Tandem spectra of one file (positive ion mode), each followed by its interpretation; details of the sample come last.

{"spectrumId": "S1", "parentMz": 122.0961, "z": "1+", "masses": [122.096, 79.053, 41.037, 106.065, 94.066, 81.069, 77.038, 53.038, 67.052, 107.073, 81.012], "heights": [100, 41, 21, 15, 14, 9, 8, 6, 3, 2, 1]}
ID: Likely formula C8H11N ([M+H]+, ion C8H12N+). Class: Pyridines and derivatives. Retention time: 16.9 min.
Candidates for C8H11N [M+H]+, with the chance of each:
- 2,4,6-Trimethylpyridine, Cc1cc(C)nc(C)c1 0.48
- 2,3,6-trimethylpyridine, Cc1ccc(C)c(C)n1 0.06
- other 0.46

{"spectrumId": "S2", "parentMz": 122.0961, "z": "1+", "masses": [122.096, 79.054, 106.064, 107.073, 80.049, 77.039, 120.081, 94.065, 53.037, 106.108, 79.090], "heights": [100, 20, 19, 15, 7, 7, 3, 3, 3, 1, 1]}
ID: Likely formula C8H11N ([M+H]+, ion C8H12N+). Class: Pyridines and derivatives. Retention time: 17.0 min.
Candidates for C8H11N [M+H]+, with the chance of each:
- 2,4,6-Trimethylpyridine, Cc1cc(C)nc(C)c1 0.48
- 2,3,6-trimethylpyridine, Cc1ccc(C)c(C)n1 0.06
- other 0.46

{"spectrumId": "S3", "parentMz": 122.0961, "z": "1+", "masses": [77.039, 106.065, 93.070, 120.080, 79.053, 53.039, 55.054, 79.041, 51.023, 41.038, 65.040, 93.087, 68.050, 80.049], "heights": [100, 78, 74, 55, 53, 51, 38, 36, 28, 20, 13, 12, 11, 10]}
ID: Ion formula C8H12N+; adduct and structure open. Class: Pyridines and derivatives. Retention time: 17.0 min.

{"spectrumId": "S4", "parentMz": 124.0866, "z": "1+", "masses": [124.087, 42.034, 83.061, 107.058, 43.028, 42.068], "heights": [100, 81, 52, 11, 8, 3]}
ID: Ion formula C6H10N3+; adduct and structure open. Retention time: 17.0 min.

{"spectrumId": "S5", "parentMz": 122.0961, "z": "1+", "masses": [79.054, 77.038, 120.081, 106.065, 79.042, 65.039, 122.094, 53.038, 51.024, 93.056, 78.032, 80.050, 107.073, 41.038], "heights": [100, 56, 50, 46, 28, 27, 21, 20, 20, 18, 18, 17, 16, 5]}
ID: Likely formula C8H11N ([M+H]+, ion C8H12N+). Class: Pyridines and derivatives. Retention time: 17.0 min.
Candidates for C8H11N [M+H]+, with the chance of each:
- 2,4,6-Trimethylpyridine, Cc1cc(C)nc(C)c1 0.28
- 2,3,6-trimethylpyridine, Cc1ccc(C)c(C)n1 0.06
- 2,3,5-Trimethylpyridine, Cc1cnc(C)c(C)c1 0.04
- other 0.62

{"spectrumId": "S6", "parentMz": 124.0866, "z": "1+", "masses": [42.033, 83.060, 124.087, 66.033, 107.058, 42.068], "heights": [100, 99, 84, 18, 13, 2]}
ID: Ion formula C6H10N3+; adduct and structure open. Retention time: 17.0 min.

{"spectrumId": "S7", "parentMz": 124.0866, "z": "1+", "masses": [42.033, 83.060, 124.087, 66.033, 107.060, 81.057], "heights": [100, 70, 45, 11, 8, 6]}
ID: Ion formula C6H10N3+; adduct and structure open. Retention time: 17.1 min.

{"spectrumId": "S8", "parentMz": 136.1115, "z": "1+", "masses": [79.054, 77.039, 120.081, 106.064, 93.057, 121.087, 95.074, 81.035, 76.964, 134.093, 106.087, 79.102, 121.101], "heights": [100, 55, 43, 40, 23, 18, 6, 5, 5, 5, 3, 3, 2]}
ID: Ion formula C9H14N+; adduct and structure open. Retention time: 17.1 min.

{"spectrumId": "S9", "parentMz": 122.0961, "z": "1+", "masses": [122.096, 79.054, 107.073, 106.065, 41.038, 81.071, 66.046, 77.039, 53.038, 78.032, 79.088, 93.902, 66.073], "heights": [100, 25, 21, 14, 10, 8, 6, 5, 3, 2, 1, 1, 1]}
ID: Ion formula C8H12N+; adduct and structure open. Class: Pyridines and derivatives. Retention time: 17.1 min.

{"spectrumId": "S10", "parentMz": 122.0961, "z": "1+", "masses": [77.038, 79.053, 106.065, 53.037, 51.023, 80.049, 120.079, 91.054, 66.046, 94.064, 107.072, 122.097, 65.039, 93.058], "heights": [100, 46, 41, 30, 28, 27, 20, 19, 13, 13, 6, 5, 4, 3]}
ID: Likely formula C8H11N ([M+H]+, ion C8H12N+). Class: Pyridines and derivatives. Retention time: 17.1 min.
Candidates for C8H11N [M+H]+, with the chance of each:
- 2,4,6-Trimethylpyridine, Cc1cc(C)nc(C)c1 0.28
- 2,3,6-trimethylpyridine, Cc1ccc(C)c(C)n1 0.06
- 2,3,5-Trimethylpyridine, Cc1cnc(C)c(C)c1 0.04
- other 0.62

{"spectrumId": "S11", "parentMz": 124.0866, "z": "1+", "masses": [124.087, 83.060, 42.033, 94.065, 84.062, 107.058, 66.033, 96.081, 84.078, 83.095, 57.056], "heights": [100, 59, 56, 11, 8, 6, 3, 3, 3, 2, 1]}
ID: Ion formula C6H10N3+; adduct and structure open. Retention time: 17.1 min.

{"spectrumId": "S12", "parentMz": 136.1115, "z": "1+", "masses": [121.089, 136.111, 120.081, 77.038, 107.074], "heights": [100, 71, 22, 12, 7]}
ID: Ion formula C9H14N+; adduct and structure open. Retention time: 17.1 min.

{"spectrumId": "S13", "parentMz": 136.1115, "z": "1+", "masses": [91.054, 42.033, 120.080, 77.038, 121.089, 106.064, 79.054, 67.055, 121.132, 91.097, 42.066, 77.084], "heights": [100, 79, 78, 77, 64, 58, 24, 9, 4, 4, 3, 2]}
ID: Ion formula C9H14N+; adduct and structure open. Retention time: 17.1 min.

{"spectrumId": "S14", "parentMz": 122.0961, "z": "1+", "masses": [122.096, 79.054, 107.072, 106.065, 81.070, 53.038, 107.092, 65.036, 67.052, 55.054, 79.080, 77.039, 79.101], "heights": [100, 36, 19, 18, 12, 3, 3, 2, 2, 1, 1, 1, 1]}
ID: Ion formula C8H12N+; adduct and structure open. Class: Pyridines and derivatives. Retention time: 17.1 min.

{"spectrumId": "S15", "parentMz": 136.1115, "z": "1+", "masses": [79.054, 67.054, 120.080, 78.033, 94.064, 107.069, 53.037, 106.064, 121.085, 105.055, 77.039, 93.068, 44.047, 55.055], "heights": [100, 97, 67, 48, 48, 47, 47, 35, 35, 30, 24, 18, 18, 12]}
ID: Ion formula C9H14N+; adduct and structure open. Retention time: 17.1 min.

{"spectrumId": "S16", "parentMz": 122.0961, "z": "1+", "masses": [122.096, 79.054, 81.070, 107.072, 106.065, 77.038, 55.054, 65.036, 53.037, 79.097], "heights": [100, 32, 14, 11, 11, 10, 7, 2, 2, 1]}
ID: Ion formula C8H12N+; adduct and structure open. Class: Pyridines and derivatives. Retention time: 17.2 min.

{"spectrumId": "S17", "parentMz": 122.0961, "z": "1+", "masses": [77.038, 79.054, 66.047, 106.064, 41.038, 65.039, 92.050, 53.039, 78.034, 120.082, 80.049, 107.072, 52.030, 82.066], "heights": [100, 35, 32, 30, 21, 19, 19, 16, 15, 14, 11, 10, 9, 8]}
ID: Likely formula C8H11N ([M+H]+, ion C8H12N+). Class: Pyridines and derivatives. Retention time: 17.2 min.
Candidates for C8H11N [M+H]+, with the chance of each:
- 2,4,6-Trimethylpyridine, Cc1cc(C)nc(C)c1 0.28
- 2,3,6-trimethylpyridine, Cc1ccc(C)c(C)n1 0.06
- 2,3,5-Trimethylpyridine, Cc1cnc(C)c(C)c1 0.04
- other 0.62

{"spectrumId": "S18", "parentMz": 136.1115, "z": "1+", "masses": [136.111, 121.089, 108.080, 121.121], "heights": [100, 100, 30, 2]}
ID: Ion formula C9H14N+; adduct and structure open. Retention time: 17.2 min.

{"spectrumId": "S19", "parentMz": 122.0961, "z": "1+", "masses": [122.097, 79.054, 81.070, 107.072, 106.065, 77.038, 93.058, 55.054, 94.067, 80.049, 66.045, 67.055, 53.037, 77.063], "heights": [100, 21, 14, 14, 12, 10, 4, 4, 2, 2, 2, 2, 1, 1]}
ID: Ion formula C8H12N+; adduct and structure open. Class: Pyridines and derivatives. Retention time: 17.2 min.

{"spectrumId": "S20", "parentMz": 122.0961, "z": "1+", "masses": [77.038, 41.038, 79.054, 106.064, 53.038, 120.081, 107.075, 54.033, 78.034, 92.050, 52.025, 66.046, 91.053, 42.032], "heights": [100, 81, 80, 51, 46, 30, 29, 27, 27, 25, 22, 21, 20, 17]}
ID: Likely formula C8H11N ([M+H]+, ion C8H12N+). Class: Pyridines and derivatives. Retention time: 17.2 min.
Candidates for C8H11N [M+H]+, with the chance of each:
- 2,4,6-Trimethylpyridine, Cc1cc(C)nc(C)c1 0.28
- 2,3,6-trimethylpyridine, Cc1ccc(C)c(C)n1 0.06
- 2,3,5-Trimethylpyridine, Cc1cnc(C)c(C)c1 0.04
- other 0.62

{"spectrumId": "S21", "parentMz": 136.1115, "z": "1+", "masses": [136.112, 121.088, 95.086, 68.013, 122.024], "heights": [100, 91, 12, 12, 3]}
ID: Ion formula C9H14N+; adduct and structure open. Retention time: 17.2 min.

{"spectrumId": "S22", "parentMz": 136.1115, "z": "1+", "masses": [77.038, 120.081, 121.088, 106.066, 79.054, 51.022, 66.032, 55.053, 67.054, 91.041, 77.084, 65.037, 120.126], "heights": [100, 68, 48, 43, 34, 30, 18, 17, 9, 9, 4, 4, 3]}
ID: Ion formula C9H14N+; adduct and structure open. Retention time: 17.2 min.

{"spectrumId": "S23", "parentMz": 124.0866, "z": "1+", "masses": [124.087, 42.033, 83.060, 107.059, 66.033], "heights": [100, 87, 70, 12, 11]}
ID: Ion formula C6H10N3+; adduct and structure open. Retention time: 17.2 min.

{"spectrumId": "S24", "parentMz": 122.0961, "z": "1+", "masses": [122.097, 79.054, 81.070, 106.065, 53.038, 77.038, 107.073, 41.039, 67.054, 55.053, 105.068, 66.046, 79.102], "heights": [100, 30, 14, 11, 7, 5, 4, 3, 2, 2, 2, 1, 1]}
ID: Ion formula C8H12N+; adduct and structure open. Class: Pyridines and derivatives. Retention time: 17.2 min.

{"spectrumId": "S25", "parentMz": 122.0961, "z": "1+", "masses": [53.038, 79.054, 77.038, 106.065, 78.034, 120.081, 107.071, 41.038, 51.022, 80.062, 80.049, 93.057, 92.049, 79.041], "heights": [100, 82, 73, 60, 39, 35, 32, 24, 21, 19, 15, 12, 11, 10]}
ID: Ion formula C8H12N+; adduct and structure open. Class: Pyridines and derivatives. Retention time: 17.2 min.

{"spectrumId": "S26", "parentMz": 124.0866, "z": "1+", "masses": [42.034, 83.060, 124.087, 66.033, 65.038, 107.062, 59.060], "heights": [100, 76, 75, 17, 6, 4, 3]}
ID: Ion formula C6H10N3+; adduct and structure open. Retention time: 17.3 min.

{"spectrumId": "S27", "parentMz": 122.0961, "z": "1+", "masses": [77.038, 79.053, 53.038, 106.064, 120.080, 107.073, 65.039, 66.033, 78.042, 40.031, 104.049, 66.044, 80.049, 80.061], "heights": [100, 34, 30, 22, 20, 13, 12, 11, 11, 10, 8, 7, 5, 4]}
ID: Likely formula C8H11N ([M+H]+, ion C8H12N+). Class: Pyridines and derivatives. Retention time: 17.3 min.
Candidates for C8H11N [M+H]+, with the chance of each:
- 2,4,6-Trimethylpyridine, Cc1cc(C)nc(C)c1 0.28
- 2,3,6-trimethylpyridine, Cc1ccc(C)c(C)n1 0.06
- 2,3,5-Trimethylpyridine, Cc1cnc(C)c(C)c1 0.04
- other 0.62

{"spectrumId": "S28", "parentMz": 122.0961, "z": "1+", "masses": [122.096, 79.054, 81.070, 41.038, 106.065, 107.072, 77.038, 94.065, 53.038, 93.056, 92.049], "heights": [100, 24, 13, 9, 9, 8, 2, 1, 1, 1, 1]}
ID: Ion formula C8H12N+; adduct and structure open. Class: Pyridines and derivatives. Retention time: 17.3 min.

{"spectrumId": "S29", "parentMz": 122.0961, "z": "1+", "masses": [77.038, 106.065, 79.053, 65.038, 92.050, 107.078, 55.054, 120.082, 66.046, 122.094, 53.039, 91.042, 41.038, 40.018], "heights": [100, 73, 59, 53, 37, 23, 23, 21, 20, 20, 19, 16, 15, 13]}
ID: Likely formula C8H11N ([M+H]+, ion C8H12N+). Class: Pyridines and derivatives. Retention time: 17.3 min.
Candidates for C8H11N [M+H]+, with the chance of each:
- 2,4,6-Trimethylpyridine, Cc1cc(C)nc(C)c1 0.28
- 2,3,6-trimethylpyridine, Cc1ccc(C)c(C)n1 0.06
- 2,3,5-Trimethylpyridine, Cc1cnc(C)c(C)c1 0.04
- other 0.62

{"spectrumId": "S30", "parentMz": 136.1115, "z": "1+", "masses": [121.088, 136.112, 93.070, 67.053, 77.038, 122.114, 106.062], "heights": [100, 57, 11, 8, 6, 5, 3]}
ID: Ion formula C9H14N+; adduct and structure open. Retention time: 17.3 min.

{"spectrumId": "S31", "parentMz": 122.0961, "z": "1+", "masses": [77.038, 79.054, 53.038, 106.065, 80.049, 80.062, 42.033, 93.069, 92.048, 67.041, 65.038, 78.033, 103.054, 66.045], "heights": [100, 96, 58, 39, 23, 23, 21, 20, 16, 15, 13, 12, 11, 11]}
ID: Ion formula C8H12N+; adduct and structure open. Class: Pyridines and derivatives. Retention time: 17.3 min.

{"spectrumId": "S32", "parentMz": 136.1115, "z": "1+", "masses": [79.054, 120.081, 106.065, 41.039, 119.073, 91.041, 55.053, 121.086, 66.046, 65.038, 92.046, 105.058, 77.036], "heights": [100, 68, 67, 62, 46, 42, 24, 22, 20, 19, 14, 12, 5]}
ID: Ion formula C9H14N+; adduct and structure open. Retention time: 17.3 min.

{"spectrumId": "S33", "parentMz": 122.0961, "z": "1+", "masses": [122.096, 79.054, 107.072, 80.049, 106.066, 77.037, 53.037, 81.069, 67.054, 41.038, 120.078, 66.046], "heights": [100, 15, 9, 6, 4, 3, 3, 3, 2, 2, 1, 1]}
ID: Likely formula C8H11N ([M+H]+, ion C8H12N+). Class: Pyridines and derivatives. Retention time: 17.3 min.
Candidates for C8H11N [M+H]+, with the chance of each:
- 2,4,6-Trimethylpyridine, Cc1cc(C)nc(C)c1 0.48
- 2,3,6-trimethylpyridine, Cc1ccc(C)c(C)n1 0.06
- other 0.46

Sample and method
Species: Aspergillus section Flavi
Mass spectrometer: Agilent Quadrupole Time-of-Flight LC/MS
This injection: time: 7 days; medium: Czapek yeast agar (CYA); extract: isopropanol:ethyl acetate (1:3) with 1% formic acid; material: agar culture plugs
Project: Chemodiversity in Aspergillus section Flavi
